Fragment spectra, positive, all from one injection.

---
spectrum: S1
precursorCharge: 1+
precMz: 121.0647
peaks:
  53.0391: 8  # C4H5+ (loss of C4H4O)
  79.0543: 3  # C6H7+ (loss of C2H2O)
  91.0542: 28  # C7H7+ (loss of CH2O)
  93.0699: 44  # C7H9+ (loss of CO)
  95.0490: 3  # C6H7O+ (loss of C2H2)
  97.0075: 13
  103.0542: 35  # C8H7+ (loss of H2O)
  105.0698: 7
  116.9661: 4
  121.0648: 100  # C8H9O+ precursor
-> Ion formula C8H9O+; adduct and structure open. Estimated probability 1.00. Retention time: 2.7 min.

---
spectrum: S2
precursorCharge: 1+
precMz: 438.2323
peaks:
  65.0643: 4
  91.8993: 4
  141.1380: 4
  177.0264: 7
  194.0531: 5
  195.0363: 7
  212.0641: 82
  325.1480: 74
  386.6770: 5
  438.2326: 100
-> No annotation. Retention time: 2.7 min.

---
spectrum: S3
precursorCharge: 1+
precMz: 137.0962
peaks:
  67.0546: 59  # C5H7+ (loss of C4H6O)
  81.0701: 18  # C6H9+ (loss of C3H4O)
  93.0700: 5  # C7H9+ (loss of C2H4O)
  95.0856: 7  # C7H11+ (loss of C2H2O)
  109.0647: 5  # C7H9O+ (loss of C2H4)
  109.1012: 100  # C8H13+ (loss of CO)
  137.0961: 96  # C9H13O+ precursor
-> Ion formula C9H13O+; adduct and structure open. Estimated probability 1.00. Retention time: 2.9 min.

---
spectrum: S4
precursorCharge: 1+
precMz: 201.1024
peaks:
  132.0808: 18  # C9H10N+ (loss of C3H3NO)
  159.0917: 100  # C10H11N2+ (loss of C2H2O)
  197.0121: 13
  201.1023: 12  # C12H13N2O+ precursor
-> Ion formula C12H13N2O+; adduct and structure open. Estimated probability 0.99. Retention time: 2.9 min.
Chance of each structure for C12H12N2O [M+H]+: 1-(2,4-dihydro-1H-pyrrolo[2,3-b]indol-3-yl)ethanone, CC(=O)N1CCc2c1[nH]c1ccccc21, p=14% | N-(5-aminonaphthalen-1-yl)acetamide, CC(=O)Nc1cccc2c(N)cccc12, p=8% | other, p=78%

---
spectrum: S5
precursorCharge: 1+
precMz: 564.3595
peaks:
  87.0440: 13  # C4H7O2+
  89.0598: 100  # C4H9O2+
  133.0858: 60  # C6H13O3+
  177.1117: 16  # C8H17O4+
-> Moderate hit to dodecaethylene glycol, OCCOCCOCCOCCOCCOCCOCCOCCOCCOCCOCCOCCO; C24H50O13 as [M+NH4]+. The formula is firmer than the structure. Compound class: Organic oxygen compounds > Organooxygen compounds. Retention time: 3.0 min.

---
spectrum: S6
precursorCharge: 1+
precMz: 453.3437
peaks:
  100.1120: 53  # C6H14N+
  128.0708: 7  # C6H10NO2+
  182.1539: 15  # C11H20NO+
  209.1649: 41  # C12H21N2O+
  210.1490: 39  # C12H20NO2+
  226.1915: 12  # C12H24N3O+
  326.2810: 6  # C18H36N3O2+
  336.2277: 11  # C18H30N3O3+
  435.3322: 35  # C24H43N4O3+ (loss of H2O)
  453.3434: 100  # C24H45N4O4+ precursor
-> Ion formula C24H45N4O4+; adduct and structure open. Likely class: Lactams. Estimated probability 1.00. Retention time: 3.0 min.

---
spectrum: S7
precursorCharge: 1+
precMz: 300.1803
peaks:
  56.0500: 23  # C3H6N+
  69.0338: 25  # C4H5O+
  69.0704: 6  # C5H9+
  109.1013: 26  # C8H13+
  111.0438: 4  # C6H7O2+
  125.0960: 5  # C8H13O+
  137.0961: 9  # C9H13O+
  139.9312: 4
  154.1227: 90  # C9H16NO+
  300.1804: 100  # C15H26NO5+ precursor
-> Ion formula C15H26NO5+; adduct and structure open. Estimated probability 1.00. Retention time: 3.0 min.

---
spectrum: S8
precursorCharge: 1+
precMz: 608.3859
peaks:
  87.0441: 13  # C4H7O2+
  89.0597: 100  # C4H9O2+
  133.0858: 54  # C6H13O3+
  177.1122: 12  # C8H17O4+
-> C26H54O14, seen as [M+NH4]+; assigned to HO-PEG13-OH, OCCOCCOCCOCCOCCOCCOCCOCCOCCOCCOCCOCCOCCO. Likely class: Organooxygen compounds. Estimated probability 0.97. Retention time: 3.0 min.
Chance of each structure for C26H54O14 [M+NH4]+: HO-PEG13-OH, OCCOCCOCCOCCOCCOCCOCCOCCOCCOCCOCCOCCOCCO, p=97% | other, p=3%

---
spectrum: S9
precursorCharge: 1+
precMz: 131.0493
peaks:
  71.9296: 6
  72.9373: 16
  89.9399: 4
  90.9034: 9
  90.9478: 8
  103.0543: 100  # C8H7+ (loss of CO)
  107.9505: 7
  113.9636: 8
  125.9611: 7
  131.0493: 33  # C9H7O+ precursor
-> Ion formula C9H7O+; adduct and structure open. Estimated probability 1.00. Retention time: 3.1 min.
Chance of each structure for C9H8O2 [M+H-H2O]+: Cinnamic acid, O=C(O)C=Cc1ccccc1, p=14% | other, p=86%

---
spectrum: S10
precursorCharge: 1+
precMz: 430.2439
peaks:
  81.0699: 10  # C6H9+
  84.0809: 7  # C5H10N+
  99.0439: 8  # C5H7O2+
  102.0912: 9  # C5H12NO+
  115.0390: 12  # C5H7O3+
  123.1169: 27  # C9H15+
  159.0651: 30  # C7H11O4+
  176.0915: 5  # C7H14NO4+
  216.1232: 100  # C10H18NO4+
  430.2427: 25  # C21H36NO8+ precursor
-> Ion formula C21H36NO8+; adduct and structure open. Likely class: Carboxylic acids and derivatives. Estimated probability 0.99. Retention time: 3.1 min.

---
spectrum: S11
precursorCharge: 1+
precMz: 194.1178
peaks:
  58.0656: 17  # C3H8N+
  135.0440: 70  # C8H7O2+ (loss of C3H9N)
  194.1175: 100  # C11H16NO2+ precursor
-> Ion C11H16NO2+, likely [M+H]+ of C11H15NO2; structure open. Estimated probability 0.91. Retention time: 3.2 min.
Chance of each structure for C11H15NO2 [M+H]+: 1,3-Benzodioxolylbutanamine, CCC(N)Cc1ccc2c(c1)OCO2, p=22% | 3-[[ethyl(methyl)amino]methyl]benzoic acid, CCN(C)Cc1cccc(C(=O)O)c1, p=5% | CNC(C)Cc1cccc(C(=O)O)c1 (in silico), p=3% | other, p=70%

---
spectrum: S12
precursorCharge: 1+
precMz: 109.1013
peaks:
  55.0547: 6  # C4H7+ (loss of C4H6)
  67.0546: 100  # C5H7+ (loss of C3H6)
  79.0543: 6  # C6H7+ (loss of C2H6)
  81.0700: 31  # C6H9+ (loss of C2H4)
  87.0042: 7
  109.1012: 96  # C8H13+ precursor
-> Ion formula C8H13+; adduct and structure open. Estimated probability 1.00. Retention time: 3.2 min.

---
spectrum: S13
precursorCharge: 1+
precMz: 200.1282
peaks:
  55.0547: 48  # C4H7+
  69.0338: 7  # C4H5O+
  69.0702: 9  # C5H9+
  74.0967: 20  # C4H12N+
  76.0396: 100  # C2H6NO2+
  83.0856: 28  # C6H11+
  97.1011: 80  # C7H13+
  125.0961: 47  # C8H13O+ (loss of C2H5NO2)
  182.1544: 12
  200.1278: 39  # C10H18NO3+ precursor
-> Ion formula C10H18NO3+; adduct and structure open. Likely class: Carboxylic acids and derivatives. Estimated probability 1.00. Retention time: 3.5 min.

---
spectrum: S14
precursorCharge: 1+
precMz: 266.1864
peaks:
  56.9326: 3
  91.9072: 5
  91.9122: 9
  102.1200: 4
  109.0441: 5
  178.1567: 6
  220.1807: 45  # C13H22N3+ (loss of CH2O2)
  248.1756: 63  # C14H22N3O+ (loss of H2O)
  266.1870: 100  # C14H24N3O2+ precursor
-> Ion formula C14H24N3O2+; adduct and structure open. Estimated probability 0.97. Retention time: 3.6 min.

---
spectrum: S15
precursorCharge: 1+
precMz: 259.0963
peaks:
  121.0647: 52  # C8H9O+
  137.0597: 14  # C8H9O2+
  149.0598: 100  # C9H9O2+
  165.0547: 18  # C9H9O3+ (loss of C6H6O)
  213.0916: 9  # C14H13O2+ (loss of CH2O2)
  241.0857: 4  # C15H13O3+ (loss of H2O)
  259.0960: 8  # C15H15O4+ precursor
-> Ion formula C15H15O4+; adduct and structure open. Likely class: Stilbenes. Estimated probability 1.00. Retention time: 3.6 min.

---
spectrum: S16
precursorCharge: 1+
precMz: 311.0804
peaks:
  68.0497: 6
  92.0495: 6  # C6H6N+
  108.0444: 42  # C6H6NO+
  154.0610: 4  # C6H8N3O2+
  155.0689: 5
  156.0113: 72  # C6H6NO2S+
  156.0768: 90  # C6H10N3O2+
  218.0231: 13  # C6H8N3O4S+ (loss of C6H7N)
  245.1032: 18  # C12H13N4O2+ (loss of H2O2S)
  311.0804: 100  # C12H15N4O4S+ precursor
-> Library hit: Sulfadimethoxine; C12H14N4O4S; [M+H]+; COc1cc(NS(=O)(=O)c2ccc(N)cc2)nc(OC)n1. No standard was run, so an isomer is possible. Class: Benzenoids > Benzene and substituted derivatives. Retention time: 3.6 min.

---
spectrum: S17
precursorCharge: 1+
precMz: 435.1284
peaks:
  91.9121: 4
  121.0651: 30  # C8H9O+
  132.0388: 4
  149.0597: 100  # C9H9O2+
  165.0546: 21  # C9H9O3+
  259.0959: 35  # C15H15O4+
  291.1840: 4
-> Ion C21H23O10+, likely [M+H]+ of C21H22O10; structure open. Estimated probability 0.95. Retention time: 3.6 min.
Chance of each structure for C21H22O10 [M+H]+: CC(C(=O)c1ccc(OC2OC(C(=O)O)C(O)C(O)C2O)cc1O)c1ccc(O)cc1, p=23% | other, p=77%

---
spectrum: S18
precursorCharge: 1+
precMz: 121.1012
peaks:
  62.9295: 4
  67.0545: 14  # C5H7+ (loss of C4H6)
  79.0544: 48  # C6H7+ (loss of C3H6)
  91.0544: 6  # C7H7+ (loss of C2H6)
  93.0699: 100  # C7H9+ (loss of C2H4)
  97.0077: 16
  105.0700: 35  # C8H9+ (loss of CH4)
  116.9661: 7
  121.1013: 92  # C9H13+ precursor
-> Ion formula C9H13+; adduct and structure open. Estimated probability 1.00. Retention time: 3.7 min.

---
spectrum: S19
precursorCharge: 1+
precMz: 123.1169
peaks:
  67.0546: 12  # C5H7+ (loss of C4H8)
  72.9374: 18
  79.0180: 8
  79.0545: 7  # C6H7+ (loss of C3H8)
  81.0701: 100  # C6H9+ (loss of C3H6)
  90.9476: 8
  95.0854: 11  # C7H11+ (loss of C2H4)
  123.1168: 48  # C9H15+ precursor
-> Ion formula C9H15+; adduct and structure open. Estimated probability 1.00. Retention time: 3.7 min.

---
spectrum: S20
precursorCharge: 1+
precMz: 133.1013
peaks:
  50.0180: 5
  74.9311: 11
  91.0543: 42  # C7H7+ (loss of C3H6)
  105.0699: 100  # C8H9+ (loss of C2H4)
  116.0022: 11
  133.1012: 95  # C10H13+ precursor
-> Ion formula C10H13+; adduct and structure open. Estimated probability 1.00. Retention time: 3.8 min.

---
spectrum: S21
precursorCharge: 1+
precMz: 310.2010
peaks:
  58.0653: 5  # C3H8N+
  85.0284: 100  # C4H5O2+
  156.0112: 10
  156.0772: 15
  204.8332: 7
  251.1278: 9  # C14H19O4+ (loss of C3H9N)
  310.2010: 12  # C17H28NO4+ precursor
-> Ion formula C17H28NO4+; adduct and structure open. Likely class: Fatty Acyls. Estimated probability 0.94. Retention time: 3.9 min.

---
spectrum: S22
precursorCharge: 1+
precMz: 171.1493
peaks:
  72.0446: 42  # C3H6NO+ (loss of C6H13N)
  83.0856: 24  # C6H11+ (loss of C3H8N2O)
  89.0711: 78  # C3H9N2O+ (loss of C6H10)
  125.9604: 6
  130.1140: 6
  130.9671: 20
  137.1230: 5
  148.9776: 48
  161.1696: 6
  171.1492: 100  # C9H19N2O+ precursor
-> Ion C9H19N2O+, likely [M+H]+ of C9H18N2O; structure open. Estimated probability 0.90. Retention time: 3.9 min.
Chance of each structure for C9H18N2O [M+H]+: 3-Cyclohexyl-1,1-dimethylurea, CN(C)C(=O)NC1CCCCC1, p=27% | other, p=73%

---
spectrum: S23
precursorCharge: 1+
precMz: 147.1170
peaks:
  64.9276: 6
  67.0546: 5  # C5H7+ (loss of C6H8)
  73.0236: 3
  91.0543: 32  # C7H7+ (loss of C4H8)
  105.0699: 64  # C8H9+ (loss of C3H6)
  119.0855: 44  # C9H11+ (loss of C2H4)
  123.9646: 25
  124.0151: 14
  141.1062: 4
  147.1168: 100  # C11H15+ precursor
-> Ion formula C11H15+; adduct and structure open. Estimated probability 1.00. Retention time: 4.2 min.

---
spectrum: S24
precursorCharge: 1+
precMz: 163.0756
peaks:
  105.0335: 100  # C7H5O+ (loss of C3H6O)
  113.9637: 5
  140.0298: 5
  163.0750: 20  # C10H11O2+ precursor
-> Ion formula C10H11O2+; adduct and structure open. Estimated probability 0.94. Retention time: 4.3 min.
Chance of each structure: 3-hydroxypropyl benzoate, O=C(OCCCO)c1ccccc1 as [M+H-H2O]+, p=5% | Benzoylacetone, CC(=O)CC(=O)c1ccccc1 as [M+H]+, p=5% | Allyl benzoate, C=CCOC(=O)c1ccccc1 as [M+H]+, p=4% | other, p=86%

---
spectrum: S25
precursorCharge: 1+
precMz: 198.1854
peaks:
  55.0547: 31  # C4H7+
  69.0701: 47  # C5H9+
  81.0700: 35  # C6H9+
  83.0857: 100  # C6H11+
  97.1011: 64  # C7H13+
  107.0855: 31  # C8H11+ (loss of C4H13NO)
  121.1012: 29  # C9H13+ (loss of C3H11NO)
  163.1482: 94  # C12H19+ (loss of H2O + NH3)
  181.1592: 49  # C12H21O+ (loss of NH3)
  198.1852: 85  # C12H24NO+ precursor
-> Ion formula C12H24NO+; adduct and structure open. Likely class: Fatty Acyls. Estimated probability 1.00. Retention time: 4.3 min.
Chance of each structure for C12H25NO2 [M+H-H2O]+: 3-hydroxydodecanamide, CCCCCCCCCC(O)CC(N)=O, p=7% | CCCCCCC(O)CCCCC(N)=O (in silico), p=3% | other, p=90%

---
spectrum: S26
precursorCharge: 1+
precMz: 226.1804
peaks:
  69.0702: 16  # C5H9+
  81.0700: 32  # C6H9+
  83.0856: 33  # C6H11+
  95.0855: 29  # C7H11+
  97.1012: 22  # C7H13+
  107.0855: 23  # C8H11+
  121.1011: 23  # C9H13+
  163.1481: 41  # C12H19+ (loss of CH5NO2)
  180.1746: 89  # C12H22N+ (loss of CH2O2)
  226.1802: 100  # C13H24NO2+ precursor
-> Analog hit: FA 13:1;O2 | [M+H-H2O]+ | delta -0.9840 | +HN -O. Ion formula C13H24NO2+. Most simply O replaced by NH (such as acid to amide), position undetermined. The scaffold is a hypothesis. Retention time: 4.3 min.

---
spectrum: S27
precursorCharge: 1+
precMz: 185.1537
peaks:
  67.0545: 71  # C5H7+
  81.0700: 22  # C6H9+
  84.9597: 32
  85.0650: 29  # C5H9O+
  93.0699: 37  # C7H9+ (loss of C4H12O2)
  107.0855: 38  # C8H11+ (loss of C3H10O2)
  109.1012: 100  # C8H13+ (loss of C3H8O2)
  121.1010: 23  # C9H13+ (loss of C2H8O2)
  149.1326: 37  # C11H17+ (loss of 2 H2O)
  185.1533: 65  # C11H21O2+ precursor
-> Ion formula C11H21O2+; adduct and structure open. Estimated probability 1.00. Retention time: 4.3 min.
Chance of each structure: undecane-2,10-dione, CC(=O)CCCCCCCC(C)=O as [M+H]+, p=11% | 4,6-dihydroxy-9-methyldecan-2-one, CC(=O)CC(O)CC(O)CCC(C)C as [M+H-H2O]+, p=4% | other, p=85%

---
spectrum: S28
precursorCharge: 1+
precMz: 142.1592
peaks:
  55.0548: 34  # C4H7+ (loss of C5H13N)
  57.0703: 10  # C4H9+ (loss of C5H11N)
  69.0702: 71  # C5H9+ (loss of C4H11N)
  83.0856: 44  # C6H11+ (loss of C3H9N)
  118.9673: 4
  120.0232: 13
  142.1590: 100  # C9H20N+ precursor
-> Ion formula C9H20N+; adduct and structure open. Estimated probability 1.00. Retention time: 4.4 min.

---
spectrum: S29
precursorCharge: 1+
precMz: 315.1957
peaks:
  93.0696: 2  # C7H9+
  119.0857: 3  # C9H11+
  145.1012: 33  # C11H13+
  169.1006: 2  # C13H13+
  195.1167: 7  # C15H15+
  236.1556: 2
  251.1795: 12  # C19H23+ (loss of CH2O2 + H2O)
  282.1621: 3
  297.1841: 4  # C20H25O2+ (loss of H2O)
  315.1951: 100  # C20H27O3+ precursor
-> Ion formula C20H27O3+; adduct and structure open. Estimated probability 1.00. Retention time: 4.4 min.

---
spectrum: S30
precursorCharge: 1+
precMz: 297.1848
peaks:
  93.0698: 5  # C7H9+
  145.1013: 61  # C11H13+
  195.1170: 24  # C15H15+
  209.1325: 6  # C16H17+ (loss of C4H8O2)
  232.9283: 5
  236.1560: 20  # C18H20+•
  237.1630: 5  # C18H21+ (loss of C2H4O2)
  251.1789: 33  # C19H23+ (loss of CH2O2)
  282.1608: 15  # C19H22O2+•
  297.1843: 100  # C20H25O2+ precursor
-> Ion formula C20H25O2+; adduct and structure open. Likely class: Prenol lipids. Estimated probability 1.00. Retention time: 4.4 min.

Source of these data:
Species: Mus musculus
Instrument: Q Exactive
Preparation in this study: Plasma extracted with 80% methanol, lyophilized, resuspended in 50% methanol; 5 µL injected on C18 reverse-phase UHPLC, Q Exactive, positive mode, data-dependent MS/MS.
This injection: social defeat: yes; time: day 64; method: C18 reverse phase, positive mode, Q Exactive; latitude and longitude as deposited: 40.10 N, 107.25 W; setting: normal light:dark cycle; strain: C57BL/6N; treatment: vehicle (borate-buffered saline); material: blood plasma
Title: ONR Primary - plasma
